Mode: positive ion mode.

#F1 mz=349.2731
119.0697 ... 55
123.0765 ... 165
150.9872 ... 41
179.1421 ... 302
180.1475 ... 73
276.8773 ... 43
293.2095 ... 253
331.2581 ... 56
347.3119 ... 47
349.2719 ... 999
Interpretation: Composition C22H37O3+; not identified further. Retention time: 7.3 min.
Assigned peaks: 349.2719 = precursor; 293.2095 = C18H29O3+ (C4H8 lost); 179.1421 = C12H19O+; 119.0697 = C5H11O3+
Ranked candidates for C22H36O3 [M+H]+: CCCC=Cc1oc(CCCCCCCCCCC(=O)O)c(C)c1C 0.21; 12,15-Epoxy-13,14-dimethyleicosa-10,12,14-trienoic acid, CCCCCc1oc(C=CCCCCCCCCC(=O)O)c(C)c1C 0.19; not listed 0.60

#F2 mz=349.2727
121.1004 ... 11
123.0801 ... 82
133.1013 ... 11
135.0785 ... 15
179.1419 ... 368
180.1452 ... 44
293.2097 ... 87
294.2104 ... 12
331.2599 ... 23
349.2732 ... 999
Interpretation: Composition C22H37O3+; not identified further. Retention time: 6.5 min.
Assigned peaks: 349.2732 = precursor; 293.2097 = C18H29O3+ (C4H8 lost); 179.1419 = C12H19O+; 123.0801 = C8H11O+

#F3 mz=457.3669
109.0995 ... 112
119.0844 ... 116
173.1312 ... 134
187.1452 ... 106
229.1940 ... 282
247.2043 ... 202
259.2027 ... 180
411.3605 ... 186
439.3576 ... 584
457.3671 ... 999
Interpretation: Tentative: Trametenolic acid (C30H48O3, [M+H]+), CC(C)=CCCC(C(=O)O)C1CCC2(C)C3=C(CCC12C)C1(C)CCC(O)C(C)(C)C1CC3, or a close isomer. (Lipids and lipid-like molecules / Prenol lipids). Retention time: 6.2 min.
Assigned peaks: 457.3671 = precursor; 439.3576 = C30H47O2+ (H2O lost); 411.3605 = C29H47O+ (CH2O2 lost); 247.2043 = C17H27O+; 229.1940 = C17H25+; 173.1312 = C13H17+; 119.0844 = C9H11+

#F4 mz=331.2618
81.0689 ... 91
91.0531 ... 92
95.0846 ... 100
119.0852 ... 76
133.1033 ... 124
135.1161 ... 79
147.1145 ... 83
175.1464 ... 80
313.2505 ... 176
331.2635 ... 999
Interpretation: Composition C22H35O2+; not identified further. Retention time: 6.4 min.
Assigned peaks: 331.2635 = precursor; 313.2505 = C22H33O+ (H2O lost); 135.1161 = C10H15+; 119.0852 = C9H11+; 95.0846 = C7H11+; 91.0531 = C7H7+; 81.0689 = C6H9+

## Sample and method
Organism or sample type: Homo sapiens
MS platform: maXis impact HD
Extract: 90% ethanol-water
Method: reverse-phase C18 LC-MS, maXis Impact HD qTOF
Material: stool (fecal swab)
Title: American Gut Phase 1 - Metabolomics
